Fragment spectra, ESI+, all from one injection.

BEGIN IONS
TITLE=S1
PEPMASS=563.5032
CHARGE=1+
57.0704 31 C4H9+
67.0546 19 C5H7+
69.0704 32 C5H9+
71.0859 27 C5H11+
81.0702 28 C6H9+
83.0857 28 C6H11+
85.1015 14 C6H13+
95.0856 30 C7H11+
109.1011 19 C8H13+
563.5027 100 precursor
END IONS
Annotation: Likely formula C36H68O5 ([M+H-H2O]+, ion C36H67O4+). (p = 0.91). It comes off at 17.9 min.

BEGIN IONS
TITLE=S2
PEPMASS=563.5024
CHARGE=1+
57.0704 42 C4H9+
67.0547 20 C5H7+
69.0703 27 C5H9+
71.0859 23 C5H11+
81.0701 24 C6H9+
83.0856 22 C6H11+
85.1013 12 C6H13+
95.0857 29 C7H11+
97.1011 14 C7H13+
563.5024 100 precursor
END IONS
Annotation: Likely formula C36H68O5 ([M+H-H2O]+, ion C36H67O4+). Class: Glycerolipids. (p = 0.92). It comes off at 18.0 min.

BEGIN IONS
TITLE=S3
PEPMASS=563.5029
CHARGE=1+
57.0704 44 C4H9+
67.0546 26 C5H7+
69.0702 23 C5H9+
71.0858 23 C5H11+
81.0702 26 C6H9+
83.0857 25 C6H11+
85.1014 17 C6H13+
95.0855 31 C7H11+
109.1011 14 C8H13+
563.5023 100 precursor
END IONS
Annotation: Likely formula C36H68O5 ([M+H-H2O]+, ion C36H67O4+). (p = 0.93). It comes off at 18.0 min.

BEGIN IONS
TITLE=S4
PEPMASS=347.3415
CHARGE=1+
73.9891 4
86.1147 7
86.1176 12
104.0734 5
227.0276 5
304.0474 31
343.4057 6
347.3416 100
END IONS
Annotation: No confident match or formula. It comes off at 18.0 min.

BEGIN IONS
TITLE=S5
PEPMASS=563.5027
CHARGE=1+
55.0549 14 C4H7+
57.0704 43 C4H9+
67.0547 17 C5H7+
69.0703 28 C5H9+
71.0859 31 C5H11+
81.0702 25 C6H9+
83.0858 23 C6H11+
85.1013 15 C6H13+
95.0856 32 C7H11+
563.5024 100 precursor
END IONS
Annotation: Likely formula C36H68O5 ([M+H-H2O]+, ion C36H67O4+). Class: Glycerolipids. (p = 0.94). It comes off at 18.1 min.

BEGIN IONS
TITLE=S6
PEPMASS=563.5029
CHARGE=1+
57.0704 35 C4H9+
67.0546 12 C5H7+
69.0702 24 C5H9+
71.0858 25 C5H11+
81.0701 28 C6H9+
83.0857 28 C6H11+
85.1014 12 C6H13+
95.0855 34 C7H11+
97.1011 14 C7H13+
563.5015 100 precursor
END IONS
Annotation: Likely formula C36H68O5 ([M+H-H2O]+, ion C36H67O4+). Class: Glycerolipids. (p = 0.93). It comes off at 18.1 min.

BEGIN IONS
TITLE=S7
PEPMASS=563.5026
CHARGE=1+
55.0548 12 C4H7+
57.0704 30 C4H9+
67.0546 14 C5H7+
69.0703 18 C5H9+
71.0859 16 C5H11+
81.0701 21 C6H9+
83.0857 17 C6H11+
95.0856 24 C7H11+
304.0470 12
563.5022 100 precursor
END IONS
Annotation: Likely formula C36H68O5 ([M+H-H2O]+, ion C36H67O4+). (p = 0.94). It comes off at 18.1 min.

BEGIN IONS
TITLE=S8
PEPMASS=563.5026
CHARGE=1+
57.0704 36 C4H9+
67.0546 15 C5H7+
69.0703 27 C5H9+
71.0859 26 C5H11+
81.0701 25 C6H9+
83.0857 24 C6H11+
85.1013 15 C6H13+
95.0856 33 C7H11+
97.1012 13 C7H13+
563.5018 100 precursor
END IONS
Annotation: Likely formula C36H68O5 ([M+H-H2O]+, ion C36H67O4+). (p = 0.94). It comes off at 18.2 min.

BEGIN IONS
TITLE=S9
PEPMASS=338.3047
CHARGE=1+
62.0605 100 C2H8NO+
69.0703 15 C5H9+
81.0702 12 C6H9+
83.0858 14 C6H11+
85.8827 8
95.0857 12 C7H11+
109.1010 13 C8H13+
179.0625 10
179.0712 7
338.3042 49 precursor
END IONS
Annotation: N-acylethanolamine; NAE 19:2; C21H39NO2; [M+H]+. It comes off at 18.2 min.

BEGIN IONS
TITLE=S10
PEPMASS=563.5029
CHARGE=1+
57.0704 25 C4H9+
67.0547 13 C5H7+
69.0703 21 C5H9+
71.0859 18 C5H11+
81.0702 24 C6H9+
83.0858 23 C6H11+
95.0856 31 C7H11+
97.1013 11 C7H13+
109.1009 12 C8H13+
563.5024 100 precursor
END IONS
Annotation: Likely formula C36H68O5 ([M+H-H2O]+, ion C36H67O4+). Class: Glycerolipids. (p = 0.92). It comes off at 18.2 min.

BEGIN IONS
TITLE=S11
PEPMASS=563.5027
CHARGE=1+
57.0704 36 C4H9+
67.0548 17 C5H7+
69.0703 25 C5H9+
71.0859 25 C5H11+
81.0701 28 C6H9+
83.0858 24 C6H11+
95.0855 30 C7H11+
97.1013 14 C7H13+
109.1011 15 C8H13+
563.5026 100 precursor
END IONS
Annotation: Likely formula C36H68O5 ([M+H-H2O]+, ion C36H67O4+). Class: Glycerolipids. (p = 0.93). It comes off at 18.2 min.

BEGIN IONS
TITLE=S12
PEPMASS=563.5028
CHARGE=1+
57.0704 29 C4H9+
67.0546 11 C5H7+
69.0703 22 C5H9+
71.0859 18 C5H11+
81.0701 22 C6H9+
83.0859 16 C6H11+
85.1015 13 C6H13+
95.0856 22 C7H11+
97.1012 13 C7H13+
563.5020 100 precursor
END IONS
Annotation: Likely formula C36H68O5 ([M+H-H2O]+, ion C36H67O4+). (p = 0.93). It comes off at 18.3 min.

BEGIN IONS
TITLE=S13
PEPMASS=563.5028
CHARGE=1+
55.0548 13 C4H7+
57.0704 40 C4H9+
67.0547 22 C5H7+
69.0703 27 C5H9+
71.0859 31 C5H11+
81.0702 31 C6H9+
83.0857 26 C6H11+
95.0856 35 C7H11+
109.1012 13 C8H13+
563.5022 100 precursor
END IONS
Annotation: Likely formula C36H68O5 ([M+H-H2O]+, ion C36H67O4+). Class: Glycerolipids. (p = 0.93). It comes off at 18.3 min.

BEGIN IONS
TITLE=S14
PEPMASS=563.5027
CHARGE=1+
57.0704 36 C4H9+
67.0546 20 C5H7+
69.0703 33 C5H9+
71.0859 22 C5H11+
81.0701 28 C6H9+
83.0857 20 C6H11+
85.1013 17 C6H13+
95.0856 33 C7H11+
109.1010 16 C8H13+
563.5019 100 precursor
END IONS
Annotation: Likely formula C36H68O5 ([M+H-H2O]+, ion C36H67O4+). (p = 0.93). It comes off at 18.3 min.

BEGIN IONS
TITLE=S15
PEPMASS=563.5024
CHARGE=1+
57.0704 50 C4H9+
67.0547 17 C5H7+
69.0703 28 C5H9+
71.0859 24 C5H11+
81.0701 33 C6H9+
83.0858 26 C6H11+
85.1013 18 C6H13+
95.0856 41 C7H11+
109.1011 14 C8H13+
563.5026 100 precursor
END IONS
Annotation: Likely formula C36H68O5 ([M+H-H2O]+, ion C36H67O4+). (p = 0.93). It comes off at 18.3 min.

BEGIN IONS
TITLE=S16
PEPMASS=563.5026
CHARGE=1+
57.0704 35 C4H9+
67.0547 16 C5H7+
69.0703 22 C5H9+
71.0859 24 C5H11+
81.0701 24 C6H9+
83.0858 22 C6H11+
85.1014 15 C6H13+
95.0856 30 C7H11+
97.1012 14 C7H13+
563.5023 100 precursor
END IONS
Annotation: Likely formula C36H68O5 ([M+H-H2O]+, ion C36H67O4+). Class: Glycerolipids. (p = 0.94). It comes off at 18.4 min.

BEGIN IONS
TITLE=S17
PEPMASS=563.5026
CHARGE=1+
57.0704 41 C4H9+
67.0546 23 C5H7+
69.0702 24 C5H9+
71.0859 26 C5H11+
81.0701 25 C6H9+
83.0856 20 C6H11+
95.0855 38 C7H11+
97.1010 14 C7H13+
109.1008 17 C8H13+
563.5018 100 precursor
END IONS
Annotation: Likely formula C36H68O5 ([M+H-H2O]+, ion C36H67O4+). (p = 0.94). It comes off at 18.4 min.

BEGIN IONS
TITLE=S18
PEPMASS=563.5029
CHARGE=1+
57.0705 36 C4H9+
67.0547 15 C5H7+
69.0704 29 C5H9+
71.0859 30 C5H11+
81.0702 26 C6H9+
83.0858 22 C6H11+
85.1015 15 C6H13+
95.0856 28 C7H11+
97.1012 16 C7H13+
563.5027 100 precursor
END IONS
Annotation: Likely formula C36H68O5 ([M+H-H2O]+, ion C36H67O4+). Class: Glycerolipids. (p = 0.93). It comes off at 18.4 min.

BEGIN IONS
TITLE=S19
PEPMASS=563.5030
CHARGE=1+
57.0704 42 C4H9+
67.0547 21 C5H7+
69.0702 32 C5H9+
71.0858 29 C5H11+
81.0701 27 C6H9+
83.0858 26 C6H11+
85.1014 16 C6H13+
95.0856 32 C7H11+
109.1010 15 C8H13+
563.5020 100 precursor
END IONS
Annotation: Likely formula C36H68O5 ([M+H-H2O]+, ion C36H67O4+). (p = 0.93). It comes off at 18.5 min.

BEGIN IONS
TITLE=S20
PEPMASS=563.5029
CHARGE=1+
57.0704 46 C4H9+
67.0546 18 C5H7+
69.0703 30 C5H9+
71.0859 26 C5H11+
81.0701 31 C6H9+
83.0858 23 C6H11+
95.0857 36 C7H11+
97.1012 15 C7H13+
109.1011 16 C8H13+
563.5029 100 precursor
END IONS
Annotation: Likely formula C36H68O5 ([M+H-H2O]+, ion C36H67O4+). (p = 0.92). It comes off at 18.5 min.

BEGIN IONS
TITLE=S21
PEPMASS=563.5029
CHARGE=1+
57.0704 40 C4H9+
67.0547 16 C5H7+
69.0703 21 C5H9+
71.0859 26 C5H11+
81.0701 25 C6H9+
83.0857 22 C6H11+
85.1013 15 C6H13+
95.0857 30 C7H11+
109.1010 15 C8H13+
563.5020 100 precursor
END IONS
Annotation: Likely formula C36H68O5 ([M+H-H2O]+, ion C36H67O4+). (p = 0.93). It comes off at 18.6 min.

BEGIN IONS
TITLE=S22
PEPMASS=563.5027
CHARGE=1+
55.0548 15 C4H7+
57.0704 41 C4H9+
67.0545 21 C5H7+
69.0703 27 C5H9+
71.0859 24 C5H11+
81.0701 27 C6H9+
83.0857 21 C6H11+
95.0856 35 C7H11+
109.1011 17 C8H13+
563.5021 100 precursor
END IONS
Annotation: Likely formula C36H68O5 ([M+H-H2O]+, ion C36H67O4+). (p = 0.94). It comes off at 18.6 min.

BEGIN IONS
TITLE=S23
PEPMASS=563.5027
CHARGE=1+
55.0549 14 C4H7+
57.0704 33 C4H9+
67.0547 14 C5H7+
69.0702 34 C5H9+
71.0859 28 C5H11+
81.0701 28 C6H9+
83.0858 23 C6H11+
95.0855 30 C7H11+
109.1011 13 C8H13+
563.5024 100 precursor
END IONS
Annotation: Likely formula C36H68O5 ([M+H-H2O]+, ion C36H67O4+). (p = 0.93). It comes off at 18.6 min.

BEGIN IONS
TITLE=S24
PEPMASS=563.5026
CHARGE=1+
57.0704 30 C4H9+
67.0546 17 C5H7+
69.0704 18 C5H9+
71.0859 19 C5H11+
81.0701 22 C6H9+
83.0859 16 C6H11+
95.0856 27 C7H11+
97.1011 10 C7H13+
109.1012 13 C8H13+
563.5023 100 precursor
END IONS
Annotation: Likely formula C36H68O5 ([M+H-H2O]+, ion C36H67O4+). (p = 0.93). It comes off at 18.7 min.

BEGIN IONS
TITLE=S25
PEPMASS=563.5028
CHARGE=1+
55.0548 13 C4H7+
57.0704 35 C4H9+
67.0546 21 C5H7+
69.0703 23 C5H9+
71.0859 24 C5H11+
81.0701 27 C6H9+
83.0858 21 C6H11+
95.0855 29 C7H11+
109.1010 12 C8H13+
563.5022 100 precursor
END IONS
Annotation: Likely formula C36H68O5 ([M+H-H2O]+, ion C36H67O4+). Class: Glycerolipids. (p = 0.93). It comes off at 18.7 min.

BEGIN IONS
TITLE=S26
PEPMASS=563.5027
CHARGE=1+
57.0705 38 C4H9+
67.0546 17 C5H7+
69.0703 23 C5H9+
71.0859 27 C5H11+
81.0702 27 C6H9+
83.0858 23 C6H11+
85.1014 16 C6H13+
95.0856 31 C7H11+
109.1011 12 C8H13+
563.5025 100 precursor
END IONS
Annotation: Likely formula C36H68O5 ([M+H-H2O]+, ion C36H67O4+). (p = 0.93). It comes off at 18.7 min.

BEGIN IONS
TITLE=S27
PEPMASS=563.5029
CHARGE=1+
55.0548 17 C4H7+
57.0705 39 C4H9+
67.0547 18 C5H7+
69.0704 30 C5H9+
71.0859 24 C5H11+
81.0701 31 C6H9+
83.0857 25 C6H11+
95.0856 37 C7H11+
109.1009 15 C8H13+
563.5022 100 precursor
END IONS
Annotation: Likely formula C36H68O5 ([M+H-H2O]+, ion C36H67O4+). (p = 0.93). It comes off at 18.8 min.

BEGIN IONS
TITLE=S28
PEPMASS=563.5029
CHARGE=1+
57.0704 36 C4H9+
67.0547 18 C5H7+
69.0703 26 C5H9+
71.0859 19 C5H11+
81.0701 26 C6H9+
83.0858 15 C6H11+
85.1015 15 C6H13+
95.0857 25 C7H11+
97.1013 13 C7H13+
563.5024 100 precursor
END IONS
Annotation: Likely formula C36H68O5 ([M+H-H2O]+, ion C36H67O4+). (p = 0.93). It comes off at 18.8 min.

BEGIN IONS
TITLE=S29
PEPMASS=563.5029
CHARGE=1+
57.0704 41 C4H9+
67.0546 25 C5H7+
69.0703 35 C5H9+
71.0859 32 C5H11+
81.0701 29 C6H9+
83.0857 27 C6H11+
85.1013 20 C6H13+
95.0856 31 C7H11+
97.1012 20 C7H13+
563.5022 100 precursor
END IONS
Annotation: Likely formula C36H68O5 ([M+H-H2O]+, ion C36H67O4+). (p = 0.93). It comes off at 18.8 min.

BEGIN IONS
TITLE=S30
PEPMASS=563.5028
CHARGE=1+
57.0704 37 C4H9+
67.0547 15 C5H7+
69.0703 26 C5H9+
71.0859 22 C5H11+
81.0701 26 C6H9+
83.0857 22 C6H11+
85.1014 14 C6H13+
95.0856 30 C7H11+
109.1012 17 C8H13+
563.5021 100 precursor
END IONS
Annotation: Likely formula C36H68O5 ([M+H-H2O]+, ion C36H67O4+). (p = 0.94). It comes off at 18.9 min.

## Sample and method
Study design: Untargeted comparative metabolomics of C. elegans wild type and hacl-1 alpha-oxidation mutants, including citronellic acid supplementation and cyclopropane-lipid-deficient bacterial diet. These runs are pooled samples used for MS/MS acquisition.
Run details: method: positive ionization, MS/MS, C18 HPLC-HRMS; run type: pooled QC
Data set: Comparative metabolomics with Metaboseek reveals functions of peroxisomal alpha-oxidation in C. elegans
Accession: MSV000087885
